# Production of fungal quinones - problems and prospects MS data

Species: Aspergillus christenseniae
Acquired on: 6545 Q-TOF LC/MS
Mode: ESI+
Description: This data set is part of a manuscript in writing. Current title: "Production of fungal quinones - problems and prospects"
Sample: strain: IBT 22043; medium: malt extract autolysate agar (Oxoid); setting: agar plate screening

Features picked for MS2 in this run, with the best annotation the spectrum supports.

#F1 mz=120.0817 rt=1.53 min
103.0532=100% [C8H7+ (loss of NH3)] 77.0378=85% [C6H5+ (loss of C2H5N)] 120.0801=27% [precursor] 91.0530=26% [C7H7+ (loss of CH3N)] 93.0686=8% [C7H9+ (loss of HCN)] 102.0447=6% 51.0224=5% [C4H3+ (loss of C4H7N)] 118.0635=5%
80.0488=2% 97.9898=2%
Identity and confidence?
The ion is C8H10N+.

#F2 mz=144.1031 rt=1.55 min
98.0960=100% [C6H12N+ (loss of CH2O2)] 81.0693=43% [C6H9+ (loss of CH5NO2)] 74.0227=16% 98.0587=12% [C5H8NO+ (loss of C2H6O)] 55.0533=9% [C4H7+ (loss of C3H7NO2)] 126.0263=5% 126.0625=4% 44.0485=4%
46.0273=3% 144.1002=3% [precursor]
What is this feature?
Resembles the [M+H]+ spectrum of cycloleucine (NC1(C(=O)O)CCCC1, m/z 130.0863); the precursor differs by +CH2. (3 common, 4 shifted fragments) Formula C7H13NO2, [M+H]+. The scaffold is a hypothesis.

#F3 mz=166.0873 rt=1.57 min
77.0378=100% [C6H5+ phenyl] 103.0528=49% [C8H7+ (loss of CH5NO2)] 91.0530=30% [C7H7+ benzyl/tropylium] 51.0223=14% [C4H3+] 79.0531=10% [C6H7+ (loss of C3H5NO2)] 120.0801=6% [C8H10N+ phenylalanine immonium] 102.0452=5% 93.0687=3% [C7H9+ (loss of C2H3NO2)]
65.0382=3% [C5H5+] 118.0638=2% [C8H8N+ (loss of CH4O2)]
Identity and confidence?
Putatively Phenylalanine (C9H11NO2, [M+H]+): NC(Cc1ccccc1)C(=O)O. (Organic acids and derivatives / Carboxylic acids and derivatives)

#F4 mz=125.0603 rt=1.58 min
97.0642=100% [C6H9O+ (loss of CO)] 79.0530=66% [C6H7+ (loss of CH2O2)] 83.0117=52% [C4H3O2+ (loss of C3H6)] 97.0274=49% [C5H5O2+ (loss of C2H4)] 79.0166=49% [C5H3O+ (loss of C2H6O)] 69.0685=33% [C5H9+ (loss of C2O2)] 125.0586=29% [precursor] 81.0692=19% [C6H9+ (loss of CO2)]
69.0321=19% [C4H5O+ (loss of C3H4O)] 43.0173=18% [C2H3O+ (loss of C5H6O)]
Identity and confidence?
The ion is C7H9O2+.

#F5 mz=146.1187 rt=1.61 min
44.0485=100% [C2H6N+] 57.0687=89% [C4H9+ (loss of C3H7NO2)] 100.1111=39% [C6H14N+ (loss of CH2O2)] 41.0374=25% [C3H5+] 55.0535=10% [C4H7+ (loss of C3H9NO2)] 58.0642=2% 73.0280=1% 56.9638=1%
Which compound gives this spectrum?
The ion is C7H16NO2+.

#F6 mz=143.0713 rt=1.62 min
83.0119=100% [C4H3O2+ (loss of C3H8O)] 97.0641=61% [C6H9O+ (loss of CH2O2)] 79.0532=23% [C6H7+ (loss of CH2O2 + H2O)] 125.0587=20% [C7H9O2+ (loss of H2O)] 69.0687=17% [C5H9+ (loss of C2H2O3)] 41.0373=14% [C3H5+] 43.0169=12% [C2H3O+] 81.0691=7% [C6H9+ (loss of CH2O3)]
55.0168=7% [C3H3O+ (loss of C4H8O2)] 77.0376=4% [C6H5+ (loss of CH6O3)]
What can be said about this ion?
The ion is C7H11O3+.

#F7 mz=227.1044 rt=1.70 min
116.0699=100% [C5H10NO2+] 227.1028=58% [precursor] 84.0432=31% [C4H6NO+] 70.0639=26% [C4H8N+ pyrrolinium (proline/pyrrolidine immonium)] 181.0962=15% [C9H13N2O2+ (loss of CH2O2)] 209.0926=9% 182.9831=2% 43.0538=2%
165.1010=2% 183.0232=2%
Best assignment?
C10H14N2O4, seen as [M+H]+. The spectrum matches PyroGlu-Pro, O=C1CCC(C(=O)N2CCCC2C(=O)O)N1 (MSI level 2).

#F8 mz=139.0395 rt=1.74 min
111.0431=100% [C6H7O2+ (loss of CO)] 139.0376=67% [precursor] 55.0533=30% [C4H7+ (loss of C3O3)] 56.9639=23% 41.0374=8% [C3H5+ (loss of C4H2O3)] 83.0482=7% [C5H7O+ (loss of C2O2)] 88.9958=7% 69.0328=5% [C4H5O+ (loss of C3H2O2)]
65.0386=4% [C5H5+ (loss of C2H2O3)] 109.0267=3%
Which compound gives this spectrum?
The ion is C7H7O3+.

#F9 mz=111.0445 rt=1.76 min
111.0431=100% [precursor] 55.0531=22% [C4H7+ (loss of C2O2)] 85.0276=14% [C4H5O2+ (loss of C2H2)] 69.9819=13% 71.0116=12% [C3H3O2+ (loss of C3H4)] 53.0373=12% [C4H5+ (loss of C2H2O2)] 68.9641=11% 65.0379=10% [C5H5+ (loss of CH2O2)]
93.0328=9% [C6H5O+ (loss of H2O)] 55.9796=7%
Best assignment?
The ion is C6H7O2+.

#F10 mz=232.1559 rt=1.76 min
232.1538=100% [precursor] 85.0277=81% [C4H5O2+] 173.0802=31% [C8H13O4+ (loss of C3H9N)] 60.0802=20% [C3H10N+] 71.0482=4% [C4H7O+] 87.0988=4% 194.9957=3% 43.0528=2%
144.1026=1% 173.1050=1%
What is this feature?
The ion is C11H22NO4+. Class: Fatty Acyls.

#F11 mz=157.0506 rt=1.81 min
111.0430=100% [C6H7O2+ (loss of CH2O2)] 55.0529=32% [C4H7+] 83.0480=12% [C5H7O+ (loss of C2H2O3)] 43.0172=10% [C2H3O+] 93.0324=8% [C6H5O+ (loss of CH2O2 + H2O)] 65.0376=8% [C5H5+ (loss of C2H4O4)] 139.0380=7% [C7H7O3+ (loss of H2O)] 55.0164=5%
83.0119=4% [C4H3O2+ (loss of C3H6O2)] 69.0318=4%
What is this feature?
Likely formula C7H8O4 ([M+H]+, ion C7H9O4+).
Candidates for C7H8O4 [M+H]+, with the chance of each: 2,5-bis(hydroxymethyl)pyran-4-one, O=c1cc(CO)occ1CO: 0.08 | 3-hydroxy-2-(hydroxymethyl)-6-methylpyran-4-one, Cc1cc(=O)c(O)c(CO)o1: 0.04 | 3-hydroxy-6-(hydroxymethyl)-2-methylpyran-4-one, Cc1oc(CO)cc(=O)c1O: 0.04 | none of these: 0.84

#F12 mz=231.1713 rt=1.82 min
72.0797=100% [C4H10N+] 55.0528=21% 132.1003=14% [C6H14NO2+ (loss of C5H9NO)] 185.1631=12% [C10H21N2O+ (loss of CH2O2)] 86.0955=11% [C5H12N+] 120.0131=9% 231.1687=8% [precursor] 71.0114=4%
180.9725=4% 151.0050=3%
What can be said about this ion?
Likely formula C11H22N2O3 ([M+H]+, ion C11H23N2O3+). Class: Carboxylic acids and derivatives.
Candidates for C11H22N2O3 [M+H]+, with the chance of each: Valylleucine, CC(C)CC(NC(=O)C(N)C(C)C)C(=O)O: 0.08 | ValylIsoleucine, CCC(C)C(NC(=O)C(N)C(C)C)C(=O)O: 0.05 | none of these: 0.87

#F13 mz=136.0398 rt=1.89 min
136.0382=100% [precursor] 108.0437=57% [C6H6NO+ (loss of CO)] 80.0486=37% [C5H6N+ (loss of C2O2)] 54.0334=4% [C3H4N+ (loss of C4H2O2)] 118.0661=3% 54.0436=2% 64.9977=2% 75.9437=2%
74.9292=1% 110.9733=1%
Annotation?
The ion is C7H6NO2+.

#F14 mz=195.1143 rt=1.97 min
70.0641=100% [C4H8N+] 98.0590=82% [C5H8NO+ (loss of C5H7NO)] 195.1124=48% [precursor] 83.0487=9% [C5H7O+] 135.0439=5% [C8H7O2+ (loss of C2H8N2)] 119.0562=4% 77.0386=4% 135.0800=3%
162.9814=3% 170.9516=2%
What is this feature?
The ion is C10H15N2O2+.

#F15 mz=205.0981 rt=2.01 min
118.0640=100% [C8H8N+ (loss of C3H5NO2)] 91.0530=68% [C7H7+] 117.0569=57% [C8H7N+•] 115.0537=47% [C9H7+ (loss of C2H6N2O2)] 143.0723=31% [C10H9N+•] 142.0648=16% [C10H8N+ (loss of CH5NO2)] 130.0631=16% 127.0533=10% [C10H7+ (loss of CH6N2O2)]
128.0487=8% [C9H6N+ (loss of C2H7NO2)] 77.0378=8% [C6H5+ phenyl]
Best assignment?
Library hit: Tryptophan; C11H12N2O2; [M+H]+; c1(CC(N)C(=O)O)c[nH]c2ccccc12.

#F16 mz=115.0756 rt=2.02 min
69.0685=100% [C5H9+ (loss of CH2O2)] 73.0637=41% [C4H9O+ (loss of C2H2O)] 55.0526=12% 41.0372=11% 115.0745=8% [precursor] 43.0159=5% 97.0640=3% 56.0569=3%
45.0310=2% 40.9883=1%
What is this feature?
Likely formula C6H10O2 ([M+H]+, ion C6H11O2+). Class: Lactones.
Candidates for C6H10O2 [M+H]+, with the chance of each: Caprolactone, O=C1CCCCCO1: 0.38 | 5-Hexanolide, CC1CCCC(=O)O1: 0.07 | Gamma-Caprolactone, CCC1CCC(=O)O1: 0.05 | none of these: 0.50

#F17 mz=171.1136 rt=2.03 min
41.0373=100% [C3H5+] 114.0900=97% [C6H12NO+ (loss of C2H3NO)] 72.0436=86% [C3H6NO+ (loss of C5H9NO)] 86.0959=78% [C5H12N+ (loss of C3H3NO2)] 69.0682=76% 87.0541=52% [C3H7N2O+ (loss of C5H8O)] 55.0168=43% [C3H3O+] 44.0487=43% [C2H6N+]
97.0645=42% [C6H9O+ (loss of C2H6N2O)] 42.0328=38% [C2H4N+]
Best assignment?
Likely formula C8H14N2O2 ([M+H]+, ion C8H15N2O2+). Class: Carboxylic acids and derivatives.
Candidates for C8H14N2O2 [M+H]+, with the chance of each: 3-(2-methylpropyl)piperazine-2,5-dione, CC(C)CC1NC(=O)CNC1=O: 0.23 | none of these: 0.77

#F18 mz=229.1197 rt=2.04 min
211.1075=100% [C10H15N2O3+ (loss of H2O)] 141.1010=34% [C7H13N2O+ (loss of C3H4O3)] 169.0960=20% [C8H13N2O2+ (loss of C2H4O2)] 229.1184=10% [precursor] 85.0381=5% [C3H5N2O+] 155.1180=5% 113.0347=5% [C4H5N2O2+] 201.1232=4%
183.0766=3% 113.1067=2%
Best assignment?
Likely formula C10H16N2O4 ([M+H]+, ion C10H17N2O4+). Class: Carboxylic acids and derivatives.
Candidates for C10H16N2O4 [M+H]+, with the chance of each: CC(C)CC1NC(=O)C(CC(=O)O)NC1=O: 0.21 | 2-(5-butan-2-yl-3,6-dioxopiperazin-2-yl)acetic acid, CCC(C)C1NC(=O)C(CC(=O)O)NC1=O (in silico): 0.04 | none of these: 0.75

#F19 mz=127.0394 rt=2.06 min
127.0378=100% [precursor] 43.0169=89% [C2H3O+ (loss of C4H4O2)] 53.0376=59% [C4H5+ (loss of C2H2O3)] 68.9964=51% [C3HO2+ (loss of C3H6O)] 109.0273=27% [C6H5O2+ (loss of H2O)] 65.0379=24% [C5H5+ (loss of CH2O3)] 87.0063=23% [C3H3O3+ (loss of C3H4)] 67.0164=19% [C4H3O+ (loss of C2H4O2)]
71.0483=18% [C4H7O+ (loss of C2O2)] 99.0428=12% [C5H7O2+ (loss of CO)]
What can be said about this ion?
The ion is C6H7O3+. Class: Pyrans.

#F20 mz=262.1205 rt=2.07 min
91.0528=100% [C7H7+] 120.0801=23% [C8H10N+] 130.0650=20% [C9H8N+] 157.0743=8% [C10H9N2+] 103.0523=7% 57.0522=6% 119.0716=5% 133.0513=4%
73.0388=4% [C2H5N2O+] 131.0682=4%
Annotation?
Likely formula C13H15N3O3 ([M+H]+, ion C13H16N3O3+).

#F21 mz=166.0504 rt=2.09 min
80.0487=100% [C5H6N+ (loss of C3H2O3)] 120.0432=72% [C7H6NO+ (loss of CH2O2)] 99.0053=31% 96.0428=25% [C5H6NO+ (loss of C3H2O2)] 92.0478=18% 103.0523=17% 68.0491=11% [C4H6N+ (loss of C4H2O3)] 81.9366=10%
53.0021=10% [C3HO+] 124.0380=9% [C6H6NO2+ (loss of C2H2O)]
Best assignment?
The ion is C8H8NO3+.
Candidates for C8H9NO4 [M+H-H2O]+, with the chance of each: 2-pyrrol-1-ylbutanedioic acid, O=C(O)CC(C(=O)O)n1cccc1: 0.34 | none of these: 0.66

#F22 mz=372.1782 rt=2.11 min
148.0595=100% [C5H10NO4+] 197.1274=96% [C10H17N2O2+] 102.0541=37% [C4H8NO2+] 130.0488=37% [C5H8NO3+] 129.0647=32% [C5H9N2O2+] 86.0957=26% [C5H12N+] 84.0430=24% [C4H6NO+] 267.0740=10%
94.0630=9% 186.1280=8%
What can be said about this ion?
Likely formula C16H25N3O7 ([M+H]+, ion C16H26N3O7+). Class: Polypeptides.
Candidates, with the chance of each: CC(C)CC(NC(=O)C1CCC(=O)N1)C(=O)NC(CCC(=O)O)C(=O)O as [M+H]+ (in silico): 0.15 | Glu-Leu-Glu, CC(C)CC(NC(=O)C(N)CCC(=O)O)C(=O)NC(CCC(=O)O)C(=O)O as [M+H-H2O]+: 0.10 | none of these: 0.75

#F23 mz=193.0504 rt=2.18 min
147.0435=100% [C9H7O2+ (loss of CH2O2)] 105.0329=35% [C7H5O+ (loss of C3H4O3)] 77.0379=28% [C6H5+] 175.0385=7% [C10H7O3+ (loss of H2O)] 51.0222=3% 123.0443=2% 91.0524=2% 67.9919=2%
44.0484=1%
What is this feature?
Likely formula C10H8O4 ([M+H]+, ion C10H9O4+).
Candidates for C10H8O4 [M+H]+, with the chance of each: 2,4-dioxo-4-phenylbutanoic acid, O=C(O)C(=O)CC(=O)c1ccccc1: 0.12 | none of these: 0.88

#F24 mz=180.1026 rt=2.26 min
77.0378=100% [C6H5+] 103.0524=46% 120.0793=16% [C8H10N+ (loss of C2H4O2)] 91.0534=12% [C7H7+ (loss of C3H7NO2)] 42.0330=7% [C2H4N+] 65.0382=5% [C5H5+] 75.0040=5% 93.0686=4% [C7H9+ (loss of C3H5NO2)]
51.0229=4% 117.0546=4%
What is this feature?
Likely formula C10H13NO2 ([M+H]+, ion C10H14NO2+).

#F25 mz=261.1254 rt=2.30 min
261.1232=100% [precursor] 136.0746=28% [C8H10NO+ tyrosine immonium] 70.0646=25% [C4H8N+ pyrrolinium (proline/pyrrolidine immonium)] 107.0485=6% [C7H7O+ hydroxybenzyl] 155.0796=5% [C7H11N2O2+] 233.1283=4% 98.0584=3% [C5H8NO+] 91.0539=2%
154.0731=2% 147.0429=1% [C9H7O2+]
Annotation?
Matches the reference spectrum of cyclo(tyrosyl-prolyl). Formula C14H16N2O3, ion [M+H]+, structure O=C1C(Cc2ccc(O)cc2)N=C(O)C2CCCN12.

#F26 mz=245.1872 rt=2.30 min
69.0686=100% [C5H9+] 86.0958=99% [C5H12N+] 41.0374=57% [C3H5+] 44.0485=44% [C2H6N+] 58.0644=24% [C3H8N+] 57.0572=16% 43.0174=8% [C2H3O+] 57.0332=8% [C3H5O+]
57.0677=7% 55.0180=5% [C3H3O+]
Which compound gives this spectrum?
Likely formula C12H24N2O3 ([M+H]+, ion C12H25N2O3+). Class: Carboxylic acids and derivatives.

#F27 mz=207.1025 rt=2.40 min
143.0844=100% [C11H11+ (loss of CH2O2 + H2O)] 128.0602=79% [C10H8+•] 171.0788=61% [C12H11O+ (loss of 2 H2O)] 43.0529=27% [C3H7+] 93.0682=22% [C7H9+] 105.0687=22% [C8H9+] 189.0912=21% 161.0947=21% [C11H13O+ (loss of CH2O2)]
127.0526=19% [C10H7+ (loss of C2H8O3)] 207.1001=15% [precursor]
What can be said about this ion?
The ion is C12H15O3+.

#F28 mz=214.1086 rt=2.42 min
70.0644=100% [C4H8N+] 138.0904=75% [C8H12NO+ (loss of C2H4O3)] 55.9329=32% 69.0325=29% [C4H5O+] 168.1021=26% 41.0372=25% 55.0530=21% [C4H7+] 72.9348=20%
100.9323=15% 56.9406=14%
What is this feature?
Likely formula C10H15NO4 ([M+H]+, ion C10H16NO4+).

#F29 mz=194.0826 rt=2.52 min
136.0745=100% [C8H10NO+ (loss of C2H2O2)] 166.0850=71% [C9H12NO2+ (loss of CO)] 87.0434=43% [C4H7O2+] 119.0564=36% 194.0809=29% [precursor] 80.0493=29% [C5H6N+] 43.0177=20% [C2H3O+] 149.0954=20%
111.9445=15% 153.1369=12%
What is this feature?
The ion is C10H12NO3+.
Candidates, with the chance of each: 4-[2-formyl-5-(hydroxymethyl)pyrrol-1-yl]butanoic acid, O=Cc1ccc(CO)n1CCCC(=O)O as [M+H-H2O]+: 0.49 | CCC1C(=O)OCc2ccc(C=O)n21 as [M+H]+: 0.09 | none of these: 0.42

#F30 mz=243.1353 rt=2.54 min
132.1008=100% [C6H14NO2+] 86.0956=89% [C5H12N+] 197.1273=72% [C10H17N2O2+ (loss of CH2O2)] 84.0433=37% [C4H6NO+] 243.1332=31% [precursor] 141.0656=6% [C6H9N2O2+] 225.1220=4% [C11H17N2O3+ (loss of H2O)] 113.0695=4%
198.1122=3% 222.0177=2%
Which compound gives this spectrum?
Likely formula C11H18N2O4 ([M+H]+, ion C11H19N2O4+). Class: Carboxylic acids and derivatives.
Candidates for C11H18N2O4 [M+H]+, with the chance of each: 3-(5-butan-2-yl-3,6-dioxopiperazin-2-yl)propanoic acid, CCC(C)C1NC(=O)C(CCC(=O)O)NC1=O: 0.07 | PyroglutamylIsoleucine, CCC(C)C(NC(=O)C1CCC(=O)N1)C(=O)O: 0.06 | Pyroglutamylleucine, CC(C)CC(NC(=O)C1CCC(=O)N1)C(=O)O: 0.05 | none of these: 0.82

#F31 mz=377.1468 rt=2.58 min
172.0865=100% [C10H10N3+] 243.0866=60% [C12H11N4O2+] 57.0325=60% [C3H5O+] 198.0655=50% [C11H8N3O+] 71.0116=26% [C3H3O2+] 69.0321=23% [C4H5O+] 43.0177=22% [C2H3O+] 53.0374=18% [C4H5+]
138.0894=17% 70.0350=16%
Annotation?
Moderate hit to Riboflavin, Cc1cc2nc3c(=O)[nH]c(=O)nc-3n(CC(O)C(O)C(O)CO)c2cc1C; C17H20N4O6 as [M+H]+. The formula is firmer than the structure. Compound class: Pteridines and derivatives.

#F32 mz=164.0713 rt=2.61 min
164.0708=100% [precursor] 146.0599=38% [C9H8NO+ (loss of H2O)] 108.0438=26% [C6H6NO+ (loss of C3H4O)] 149.0457=24% [C8H7NO2+•] 121.0507=24% [C7H7NO+•] 136.0741=14% [C8H10NO+ (loss of CO)] 107.0494=6% 120.0431=6% [C7H6NO+ (loss of C2H4O)]
91.0525=5% 96.0458=5%
Identity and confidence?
Likely formula C9H9NO2 ([M+H]+, ion C9H10NO2+).
Candidates for C9H9NO2 [M+H]+, with the chance of each: 3,4-dihydro-2H-quinolizine-1,6-dione, O=C1CCCn2c1cccc2=O: 0.18 | 3-hydroxy-5-methyl-5,6-dihydrocyclopenta[b]pyridin-7-one, CC1CC(=O)c2ncc(O)cc21: 0.14 | none of these: 0.68

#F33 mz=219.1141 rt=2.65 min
120.0803=100% [C8H10N+ (loss of C4H5NO2)] 72.0435=16% [C3H6NO+] 44.0486=13% [C2H6N+] 128.0562=9% 146.0947=7% [C10H12N+ (loss of C2H3NO2)] 103.0522=5% 91.0526=5% [C7H7+] 105.0682=5% [C8H9+]
85.0376=3% 46.0268=3%
Which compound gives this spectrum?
Likely formula C12H14N2O2 ([M+H]+, ion C12H15N2O2+). Class: Carboxylic acids and derivatives.
Candidates for C12H14N2O2 [M+H]+, with the chance of each: Cyclo(L-Phe-Ala), CC1NC(=O)C(Cc2ccccc2)NC1=O: 0.45 | none of these: 0.55

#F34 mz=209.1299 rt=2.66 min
86.0957=100% [C5H12N+] 68.0489=92% [C4H6N+] 153.1364=50% 181.1323=50% [C10H17N2O+ (loss of CO)] 106.0273=36% [C6H4NO+] 70.0648=26% [C4H8N+] 209.1276=20% [precursor] 149.0993=11%
127.9557=11% 137.0715=10%
Which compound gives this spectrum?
The ion is C11H17N2O2+. Class: Carboxylic acids and derivatives.

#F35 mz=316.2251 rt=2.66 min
157.1327=100% [C8H17N2O+] 185.1293=40% 86.0957=11% [C5H12N+] 132.1005=9% [C6H14NO2+] 253.1212=6% 170.0417=5% 100.0393=5% [C4H6NO2+] 189.0911=5%
166.0478=5% [C8H8NO3+] 245.1829=5% [C12H25N2O3+ (loss of C3H5NO)]
What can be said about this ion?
Likely formula C15H29N3O4 ([M+H]+, ion C15H30N3O4+).
Candidates for C15H29N3O4 [M+H]+, with the chance of each: Leu-Ala-Leu, CC(C)CC(N)C(=O)NC(C)C(=O)NC(CC(C)C)C(=O)O: 0.06 | Ala-Ile-Ile, CCC(C)C(NC(=O)C(NC(=O)C(C)N)C(C)CC)C(=O)O: 0.03 | Ala-Leu-Ile, CCC(C)C(NC(=O)C(CC(C)C)NC(=O)C(C)N)C(=O)O: 0.03 | none of these: 0.88

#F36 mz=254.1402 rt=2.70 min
108.0444=100% [C6H6NO+] 69.0686=62% [C5H9+] 81.0327=21% [C5H5O+] 164.0688=14% [C9H10NO2+ (loss of C4H10O2)] 94.0644=11% [C6H8N+] 41.0373=9% [C3H5+] 70.0643=8% [C4H8N+] 82.0518=7%
211.1432=7% 152.0133=6%
Annotation?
The ion is C13H20NO4+.

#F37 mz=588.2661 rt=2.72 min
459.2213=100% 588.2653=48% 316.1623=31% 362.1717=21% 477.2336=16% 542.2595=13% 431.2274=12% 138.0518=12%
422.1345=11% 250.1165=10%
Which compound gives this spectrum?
Ion C28H37F2N7O3P+; neutral C28H36F2N7O3P, RDBE 14; structure open.

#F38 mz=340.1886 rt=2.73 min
132.1007=100% [C6H14NO2+] 209.0915=60% [C10H13N2O3+] 181.0968=32% [C9H13N2O2+] 86.0958=31% [C5H12N+] 70.0641=16% [C4H8N+] 340.1865=14% [precursor] 229.1542=11% [C11H21N2O3+] 308.1317=4%
322.1695=4% 105.0689=3%
Which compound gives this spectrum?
Likely formula C16H25N3O5 ([M+H]+, ion C16H26N3O5+).
Candidates for C16H25N3O5 [M+H]+, with the chance of each: CCC(C)C(NC(=O)C1CCCN1C(=O)C1CCC(=O)N1)C(=O)O (in silico): 0.07 | CC(C)CC(NC(=O)C1CCCN1C(=O)C1CCC(=O)N1)C(=O)O (in silico): 0.04 | none of these: 0.89
